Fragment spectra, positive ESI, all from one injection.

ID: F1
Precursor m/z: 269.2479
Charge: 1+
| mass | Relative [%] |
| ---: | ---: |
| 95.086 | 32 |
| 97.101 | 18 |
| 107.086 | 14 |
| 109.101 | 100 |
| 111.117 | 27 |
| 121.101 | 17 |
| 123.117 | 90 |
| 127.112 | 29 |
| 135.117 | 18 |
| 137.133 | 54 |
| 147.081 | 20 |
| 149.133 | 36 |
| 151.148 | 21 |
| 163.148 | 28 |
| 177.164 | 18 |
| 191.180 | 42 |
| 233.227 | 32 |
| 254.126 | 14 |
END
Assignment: The ion is C17H33O2+. Retention time: 907 s.
Assigned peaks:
- 95.086 = C7H11+ (loss of C10H22O2)
- 97.101 = C7H13+ (loss of C10H20O2)
- 107.086 = C8H11+ (loss of C9H22O2)
- 109.101 = C8H13+ (loss of C9H20O2)
- 111.117 = C8H15+ (loss of C9H18O2)
- 121.101 = C9H13+ (loss of C8H20O2)
- 123.117 = C9H15+ (loss of C8H18O2)
- 127.112 = C8H15O+ (loss of C9H18O)
- 135.117 = C10H15+ (loss of C7H18O2)
- 137.133 = C10H17+ (loss of C7H16O2)
- 151.148 = C11H19+ (loss of C6H14O2)
- 191.180 = C14H23+ (loss of C3H10O2)
- 233.227 = C17H29+ (loss of 2 H2O)

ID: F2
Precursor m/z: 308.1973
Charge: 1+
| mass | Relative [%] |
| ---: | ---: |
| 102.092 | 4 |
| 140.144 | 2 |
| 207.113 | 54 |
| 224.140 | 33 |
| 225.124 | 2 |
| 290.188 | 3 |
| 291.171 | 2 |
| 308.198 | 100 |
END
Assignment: The ion is C16H26N3O3+. Retention time: 674 s.
Assigned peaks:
- 102.092 = C5H12NO+
- 207.113 = C11H15N2O2+ (loss of C5H11NO)
- 224.140 = C11H18N3O2+ (loss of C5H8O)
- 225.124 = C11H17N2O3+ (loss of C5H9N)
- 290.188 = C16H24N3O2+ (loss of H2O)
- 291.171 = C16H23N2O3+ (loss of NH3)
- 308.198 = C16H26N3O3+ precursor

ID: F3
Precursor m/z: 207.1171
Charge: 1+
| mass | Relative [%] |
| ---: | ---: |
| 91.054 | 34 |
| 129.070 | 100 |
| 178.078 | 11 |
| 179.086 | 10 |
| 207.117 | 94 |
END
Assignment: The ion is C16H15+. Retention time: 715 s.
Assigned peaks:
- 91.054 = C7H7+ (loss of C9H8)
- 129.070 = C10H9+ (loss of C6H6)
- 178.078 = C14H10+•
- 179.086 = C14H11+ (loss of C2H4)
- 207.117 = C16H15+ precursor

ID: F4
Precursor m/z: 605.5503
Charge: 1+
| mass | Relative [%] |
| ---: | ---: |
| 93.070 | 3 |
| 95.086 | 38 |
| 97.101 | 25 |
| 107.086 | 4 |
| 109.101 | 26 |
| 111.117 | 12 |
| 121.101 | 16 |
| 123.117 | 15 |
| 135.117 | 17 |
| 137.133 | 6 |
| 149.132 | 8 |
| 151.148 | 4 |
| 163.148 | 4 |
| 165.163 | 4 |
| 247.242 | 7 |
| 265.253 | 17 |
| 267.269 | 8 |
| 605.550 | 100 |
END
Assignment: The ion is C39H73O4+. Retention time: 800 s.
Assigned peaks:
- 93.070 = C7H9+
- 95.086 = C7H11+
- 97.101 = C7H13+
- 107.086 = C8H11+
- 109.101 = C8H13+
- 111.117 = C8H15+
- 121.101 = C9H13+
- 123.117 = C9H15+
- 135.117 = C10H15+
- 137.133 = C10H17+
- 149.132 = C11H17+
- 151.148 = C11H19+
- 163.148 = C12H19+
- 165.163 = C12H21+
- 247.242 = C18H31+
- 265.253 = C18H33O+
- 267.269 = C18H35O+
- 605.550 = C39H73O4+ precursor

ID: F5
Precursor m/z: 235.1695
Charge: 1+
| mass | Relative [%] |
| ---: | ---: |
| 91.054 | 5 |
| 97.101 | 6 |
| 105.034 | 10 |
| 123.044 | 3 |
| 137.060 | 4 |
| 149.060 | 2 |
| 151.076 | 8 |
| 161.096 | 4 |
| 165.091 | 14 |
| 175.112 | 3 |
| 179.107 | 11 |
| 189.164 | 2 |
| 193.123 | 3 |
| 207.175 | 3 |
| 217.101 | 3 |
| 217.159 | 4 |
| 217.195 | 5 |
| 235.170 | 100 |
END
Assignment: The ion is C15H23O2+. Retention time: 831 s.
Assigned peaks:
- 91.054 = C7H7+ (loss of C8H16O2)
- 97.101 = C7H13+ (loss of C8H10O2)
- 105.034 = C7H5O+ (loss of C8H18O)
- 123.044 = C7H7O2+ (loss of C8H16)
- 137.060 = C8H9O2+ (loss of C7H14)
- 149.060 = C9H9O2+ (loss of C6H14)
- 151.076 = C9H11O2+ (loss of C6H12)
- 161.096 = C11H13O+ (loss of C4H10O)
- 165.091 = C10H13O2+ (loss of C5H10)
- 175.112 = C12H15O+ (loss of C3H8O)
- 179.107 = C11H15O2+ (loss of C4H8)
- 189.164 = C14H21+ (loss of CH2O2)
- 193.123 = C12H17O2+ (loss of C3H6)
- 207.175 = C14H23O+ (loss of CO)
- 217.159 = C15H21O+ (loss of H2O)
- 235.170 = C15H23O2+ precursor

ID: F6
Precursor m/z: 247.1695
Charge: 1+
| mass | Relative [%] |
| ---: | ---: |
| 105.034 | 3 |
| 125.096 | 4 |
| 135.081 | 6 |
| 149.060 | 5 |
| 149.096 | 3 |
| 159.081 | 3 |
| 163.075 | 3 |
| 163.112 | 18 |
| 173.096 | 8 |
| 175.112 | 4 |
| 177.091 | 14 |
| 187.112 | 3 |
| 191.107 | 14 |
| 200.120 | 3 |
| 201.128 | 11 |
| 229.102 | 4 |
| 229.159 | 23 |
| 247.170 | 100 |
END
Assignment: C16H23O2+; most likely C16H22O2 as [M+H]+. No structure assigned. Retention time: 872 s.
Assigned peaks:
- 105.034 = C7H5O+ (loss of C9H18O)
- 125.096 = C8H13O+ (loss of C8H10O)
- 135.081 = C9H11O+ (loss of C7H12O)
- 149.060 = C9H9O2+ (loss of C7H14)
- 149.096 = C10H13O+ (loss of C6H10O)
- 159.081 = C11H11O+ (loss of C5H12O)
- 163.075 = C10H11O2+ (loss of C6H12)
- 163.112 = C11H15O+ (loss of C5H8O)
- 173.096 = C12H13O+ (loss of C4H10O)
- 175.112 = C12H15O+ (loss of C4H8O)
- 177.091 = C11H13O2+ (loss of C5H10)
- 187.112 = C13H15O+ (loss of C3H8O)
- 191.107 = C12H15O2+ (loss of C4H8)
- 200.120 = C14H16O+•
- 201.128 = C14H17O+ (loss of C2H6O)
- 229.159 = C16H21O+ (loss of H2O)
- 247.170 = C16H23O2+ precursor

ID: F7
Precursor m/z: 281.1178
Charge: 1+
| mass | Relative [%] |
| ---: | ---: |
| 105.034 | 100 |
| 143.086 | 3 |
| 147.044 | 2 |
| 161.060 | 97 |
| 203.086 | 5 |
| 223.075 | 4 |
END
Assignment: The ion is C18H17O3+. Retention time: 682 s.
Assigned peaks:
- 105.034 = C7H5O+ (loss of C11H12O2)
- 161.060 = C10H9O2+ (loss of C8H8O)
- 203.086 = C16H11+ (loss of C2H6O3)

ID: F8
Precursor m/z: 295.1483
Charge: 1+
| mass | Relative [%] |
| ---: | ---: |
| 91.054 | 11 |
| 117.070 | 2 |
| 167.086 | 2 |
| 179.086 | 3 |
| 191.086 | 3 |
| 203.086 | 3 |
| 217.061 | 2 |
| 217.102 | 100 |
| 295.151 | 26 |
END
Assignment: Tentative composition C23H19+. Retention time: 875 s.
Assigned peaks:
- 91.054 = C7H7+
- 217.102 = C17H13+ (loss of C6H6)
- 295.151 = C23H19+ precursor

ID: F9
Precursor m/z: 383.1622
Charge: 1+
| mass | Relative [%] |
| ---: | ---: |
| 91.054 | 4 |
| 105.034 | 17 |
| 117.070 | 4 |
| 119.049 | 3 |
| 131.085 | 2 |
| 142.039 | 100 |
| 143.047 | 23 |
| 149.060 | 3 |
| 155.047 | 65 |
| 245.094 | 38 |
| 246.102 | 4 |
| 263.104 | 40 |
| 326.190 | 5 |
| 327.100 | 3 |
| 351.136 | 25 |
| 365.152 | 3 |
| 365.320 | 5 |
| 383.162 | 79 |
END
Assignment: C24H24NaO3+; most likely C24H24O3 as [M+Na]+. No structure assigned. Retention time: 754 s.
Assigned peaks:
- 91.054 = C7H7+
- 105.034 = C7H5O+
- 142.039 = C8H7NaO+•
- 143.047 = C8H8NaO+
- 155.047 = C9H8NaO+
- 245.094 = C16H14NaO+ (loss of C8H10O2)
- 263.104 = C16H16NaO2+ (loss of C8H8O)
- 351.136 = C23H20NaO2+ (loss of CH4O)
- 383.162 = C24H24NaO3+ precursor

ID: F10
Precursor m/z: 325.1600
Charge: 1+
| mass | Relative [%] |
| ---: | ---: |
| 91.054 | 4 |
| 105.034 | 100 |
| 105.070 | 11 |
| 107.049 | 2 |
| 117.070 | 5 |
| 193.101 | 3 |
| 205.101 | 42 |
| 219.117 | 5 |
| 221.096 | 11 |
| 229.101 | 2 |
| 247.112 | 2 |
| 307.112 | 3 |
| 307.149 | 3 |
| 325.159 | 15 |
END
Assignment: The ion is C24H21O+. Retention time: 658 s.
Assigned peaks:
- 105.034 = C7H5O+
- 105.070 = C8H9+
- 117.070 = C9H9+
- 205.101 = C16H13+ (loss of C8H8O)
- 219.117 = C17H15+ (loss of C7H6O)
- 221.096 = C16H13O+ (loss of C8H8)
- 325.159 = C24H21O+ precursor

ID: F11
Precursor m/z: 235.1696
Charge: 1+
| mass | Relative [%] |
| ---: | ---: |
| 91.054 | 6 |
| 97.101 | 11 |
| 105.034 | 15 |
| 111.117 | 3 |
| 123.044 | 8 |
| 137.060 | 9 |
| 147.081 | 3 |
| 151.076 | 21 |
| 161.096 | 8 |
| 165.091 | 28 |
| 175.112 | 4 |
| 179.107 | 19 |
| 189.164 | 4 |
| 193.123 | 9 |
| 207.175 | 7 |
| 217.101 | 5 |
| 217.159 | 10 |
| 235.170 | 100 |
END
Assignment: The ion is C15H23O2+. Retention time: 893 s.
Assigned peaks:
- 91.054 = C7H7+ (loss of C8H16O2)
- 97.101 = C7H13+ (loss of C8H10O2)
- 105.034 = C7H5O+ (loss of C8H18O)
- 111.117 = C8H15+ (loss of C7H8O2)
- 123.044 = C7H7O2+ (loss of C8H16)
- 137.060 = C8H9O2+ (loss of C7H14)
- 147.081 = C10H11O+ (loss of C5H12O)
- 151.076 = C9H11O2+ (loss of C6H12)
- 161.096 = C11H13O+ (loss of C4H10O)
- 165.091 = C10H13O2+ (loss of C5H10)
- 175.112 = C12H15O+ (loss of C3H8O)
- 179.107 = C11H15O2+ (loss of C4H8)
- 189.164 = C14H21+ (loss of CH2O2)
- 193.123 = C12H17O2+ (loss of C3H6)
- 207.175 = C14H23O+ (loss of CO)
- 217.159 = C15H21O+ (loss of H2O)
- 235.170 = C15H23O2+ precursor

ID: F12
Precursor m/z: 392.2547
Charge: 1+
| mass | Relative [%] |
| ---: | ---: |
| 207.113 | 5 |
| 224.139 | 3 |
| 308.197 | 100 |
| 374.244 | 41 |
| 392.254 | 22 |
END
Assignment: C21H34N3O4+; most likely C21H33N3O4 as [M+H]+. No structure assigned. Retention time: 719 s.
Assigned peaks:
- 207.113 = C11H15N2O2+ (loss of C10H19NO2)
- 308.197 = C16H26N3O3+ (loss of C5H8O)
- 374.244 = C21H32N3O3+ (loss of H2O)
- 392.254 = C21H34N3O4+ precursor
Chance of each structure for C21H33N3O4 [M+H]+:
- CC(C)(C)C(=O)Nc1cc(NC(=O)C(C)(C)C)c(O)c(NC(=O)C(C)(C)C)c1 (in silico) (0.04)
- CC(C)CC(=O)Nc1cc(NC(=O)CC(C)C)c(O)c(NC(=O)CC(C)C)c1 (in silico) (0.04)
- CCCCC(=O)Nc1cc(NC(=O)CCCC)c(O)c(NC(=O)CCCC)c1 (in silico) (0.03)
- not listed (0.89)

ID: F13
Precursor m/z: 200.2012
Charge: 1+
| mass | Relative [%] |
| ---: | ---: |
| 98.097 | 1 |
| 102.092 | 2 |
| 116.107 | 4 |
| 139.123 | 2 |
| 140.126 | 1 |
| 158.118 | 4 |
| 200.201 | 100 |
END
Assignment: C12H26NO+; most likely C12H25NO as [M+H]+. No structure assigned. Retention time: 896 s.
Assigned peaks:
- 98.097 = C6H12N+ (loss of C6H14O)
- 102.092 = C5H12NO+ (loss of C7H14)
- 116.107 = C6H14NO+ (loss of C6H12)
- 200.201 = C12H26NO+ precursor
Chance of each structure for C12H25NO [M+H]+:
- Dodecanamide, CCCCCCCCCCCC(N)=O (0.22)
- N,N-Dimethyldecanamide, CCCCCCCCCC(=O)N(C)C (0.09)
- not listed (0.69)

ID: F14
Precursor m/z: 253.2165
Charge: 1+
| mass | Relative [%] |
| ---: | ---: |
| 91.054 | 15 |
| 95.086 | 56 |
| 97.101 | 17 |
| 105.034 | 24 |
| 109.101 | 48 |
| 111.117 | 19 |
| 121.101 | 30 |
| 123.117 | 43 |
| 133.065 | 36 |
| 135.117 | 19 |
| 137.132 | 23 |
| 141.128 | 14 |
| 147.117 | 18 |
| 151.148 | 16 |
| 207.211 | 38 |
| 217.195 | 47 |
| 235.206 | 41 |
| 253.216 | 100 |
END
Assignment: The ion is C16H29O2+. Retention time: 740 s.
Assigned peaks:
- 91.054 = C7H7+ (loss of C9H22O2)
- 95.086 = C7H11+ (loss of C9H18O2)
- 97.101 = C7H13+ (loss of C9H16O2)
- 109.101 = C8H13+ (loss of C8H16O2)
- 111.117 = C8H15+ (loss of C8H14O2)
- 121.101 = C9H13+ (loss of C7H16O2)
- 123.117 = C9H15+ (loss of C7H14O2)
- 135.117 = C10H15+ (loss of C6H14O2)
- 137.132 = C10H17+ (loss of C6H12O2)
- 141.128 = C9H17O+ (loss of C7H12O)
- 151.148 = C11H19+ (loss of C5H10O2)
- 207.211 = C15H27+ (loss of CH2O2)
- 217.195 = C16H25+ (loss of 2 H2O)
- 235.206 = C16H27O+ (loss of H2O)
- 253.216 = C16H29O2+ precursor

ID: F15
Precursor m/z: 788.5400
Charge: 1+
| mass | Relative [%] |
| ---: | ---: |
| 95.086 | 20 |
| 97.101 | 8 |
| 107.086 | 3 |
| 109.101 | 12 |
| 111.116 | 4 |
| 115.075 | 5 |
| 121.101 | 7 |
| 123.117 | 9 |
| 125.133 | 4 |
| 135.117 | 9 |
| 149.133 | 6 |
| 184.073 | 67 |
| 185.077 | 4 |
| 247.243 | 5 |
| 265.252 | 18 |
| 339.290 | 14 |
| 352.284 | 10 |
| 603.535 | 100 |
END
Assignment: PS 36:2, C42H78NO10P, [M+H]+; phosphatidylserine by its class-specific fragments. Retention time: 747 s.
Assigned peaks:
- 95.086 = C7H11+
- 97.101 = C7H13+
- 109.101 = C8H13+
- 115.075 = C6H11O2+
- 121.101 = C9H13+
- 123.117 = C9H15+
- 135.117 = C10H15+
- 149.133 = C11H17+
- 247.243 = C18H31+
- 265.252 = C18H33O+
- 339.290 = C21H39O3+
- 352.284 = C21H38NO3+
- 603.535 = C39H71O4+ (loss of C3H8NO6P)

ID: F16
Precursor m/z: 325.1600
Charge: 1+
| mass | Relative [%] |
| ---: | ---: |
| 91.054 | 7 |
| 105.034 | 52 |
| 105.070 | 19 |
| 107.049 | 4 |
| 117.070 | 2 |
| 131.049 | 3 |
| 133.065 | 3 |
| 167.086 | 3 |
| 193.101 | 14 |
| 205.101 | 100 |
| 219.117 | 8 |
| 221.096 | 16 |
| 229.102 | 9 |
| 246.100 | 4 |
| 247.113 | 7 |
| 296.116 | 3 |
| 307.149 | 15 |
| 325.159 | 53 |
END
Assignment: The ion is C24H21O+. Retention time: 735 s.
Assigned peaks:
- 91.054 = C7H7+
- 105.034 = C7H5O+
- 105.070 = C8H9+
- 193.101 = C15H13+ (loss of C9H8O)
- 205.101 = C16H13+ (loss of C8H8O)
- 219.117 = C17H15+ (loss of C7H6O)
- 221.096 = C16H13O+ (loss of C8H8)
- 229.102 = C18H13+ (loss of C6H8O)
- 247.113 = C18H15O+ (loss of C6H6)
- 307.149 = C24H19+ (loss of H2O)
- 325.159 = C24H21O+ precursor

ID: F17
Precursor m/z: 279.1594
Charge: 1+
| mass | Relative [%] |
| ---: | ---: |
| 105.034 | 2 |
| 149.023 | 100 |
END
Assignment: C16H23O4+; most likely C16H22O4 as [M+H]+. No structure assigned. Class: Benzene and substituted derivatives. Retention time: 906 s.
Assigned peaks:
- 149.023 = C8H5O3+ (loss of C8H18O)
Chance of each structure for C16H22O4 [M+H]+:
- Dibutyl phthalate, CCCCOC(=O)c1ccccc1C(=O)OCCCC (0.30)
- Octyl hydrogen phthalate, CCCCCCCCOC(=O)c1ccccc1C(=O)O (0.07)
- Diisobutyl phthalate, CC(C)COC(=O)c1ccccc1C(=O)OCC(C)C (0.07)
- not listed (0.56)

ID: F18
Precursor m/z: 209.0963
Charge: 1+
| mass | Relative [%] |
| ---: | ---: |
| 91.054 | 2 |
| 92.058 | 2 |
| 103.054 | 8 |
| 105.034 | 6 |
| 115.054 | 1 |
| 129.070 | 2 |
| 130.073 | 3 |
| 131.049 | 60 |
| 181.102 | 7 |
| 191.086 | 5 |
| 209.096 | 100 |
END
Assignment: C15H13O+; most likely C15H12O as [M+H]+. No structure assigned. Retention time: 879 s.
Assigned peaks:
- 103.054 = C8H7+ (loss of C7H6O)
- 105.034 = C7H5O+ (loss of C8H8)
- 131.049 = C9H7O+ (loss of C6H6)
- 181.102 = C14H13+ (loss of CO)
- 191.086 = C15H11+ (loss of H2O)
- 209.096 = C15H13O+ precursor
Chance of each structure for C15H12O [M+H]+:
- Chalcone, O=C(C=Cc1ccccc1)c1ccccc1 (0.48)
- not listed (0.52)

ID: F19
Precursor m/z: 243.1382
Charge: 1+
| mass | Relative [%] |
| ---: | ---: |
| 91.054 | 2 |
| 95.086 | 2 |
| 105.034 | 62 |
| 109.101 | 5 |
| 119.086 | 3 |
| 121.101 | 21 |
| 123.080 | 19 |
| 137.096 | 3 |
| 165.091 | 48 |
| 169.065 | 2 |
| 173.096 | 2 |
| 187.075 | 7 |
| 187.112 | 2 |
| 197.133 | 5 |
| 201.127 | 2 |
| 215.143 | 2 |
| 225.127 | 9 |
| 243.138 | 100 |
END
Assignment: The ion is C16H19O2+. Retention time: 716 s.
Assigned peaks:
- 105.034 = C7H5O+ (loss of C9H14O)
- 109.101 = C8H13+ (loss of C8H6O2)
- 119.086 = C9H11+ (loss of C7H8O2)
- 121.101 = C9H13+ (loss of C7H6O2)
- 123.080 = C8H11O+ (loss of C8H8O)
- 137.096 = C9H13O+ (loss of C7H6O)
- 165.091 = C10H13O2+ (loss of C6H6)
- 187.075 = C12H11O2+ (loss of C4H8)
- 197.133 = C15H17+ (loss of CH2O2)
- 225.127 = C16H17O+ (loss of H2O)
- 243.138 = C16H19O2+ precursor

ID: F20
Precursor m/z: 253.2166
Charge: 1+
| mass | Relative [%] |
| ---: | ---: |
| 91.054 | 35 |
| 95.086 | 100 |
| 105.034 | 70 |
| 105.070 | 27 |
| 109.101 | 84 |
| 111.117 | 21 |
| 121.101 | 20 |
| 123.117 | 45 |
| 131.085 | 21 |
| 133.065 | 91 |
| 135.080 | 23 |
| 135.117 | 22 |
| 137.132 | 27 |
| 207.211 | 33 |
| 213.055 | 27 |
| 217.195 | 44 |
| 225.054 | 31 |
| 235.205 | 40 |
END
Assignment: The ion is C16H29O2+. Retention time: 807 s.
Assigned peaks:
- 91.054 = C7H7+ (loss of C9H22O2)
- 95.086 = C7H11+ (loss of C9H18O2)
- 105.070 = C8H9+ (loss of C8H20O2)
- 109.101 = C8H13+ (loss of C8H16O2)
- 111.117 = C8H15+ (loss of C8H14O2)
- 121.101 = C9H13+ (loss of C7H16O2)
- 123.117 = C9H15+ (loss of C7H14O2)
- 131.085 = C10H11+ (loss of C6H18O2)
- 135.080 = C9H11O+ (loss of C7H18O)
- 135.117 = C10H15+ (loss of C6H14O2)
- 137.132 = C10H17+ (loss of C6H12O2)
- 207.211 = C15H27+ (loss of CH2O2)
- 217.195 = C16H25+ (loss of 2 H2O)
- 235.205 = C16H27O+ (loss of H2O)

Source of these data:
Organism or sample type: Homo sapiens
Instrument: LTQ Orbitrap Velos
Treatment: icMERS-CoV infection
Time: 36 h
Extract: MPLEx chloroform/methanol, lipid phase
Material: primary human airway epithelial cells
Method: lipidomics, positive mode, LC-MS/MS, LTQ Orbitrap Velos
Dataset: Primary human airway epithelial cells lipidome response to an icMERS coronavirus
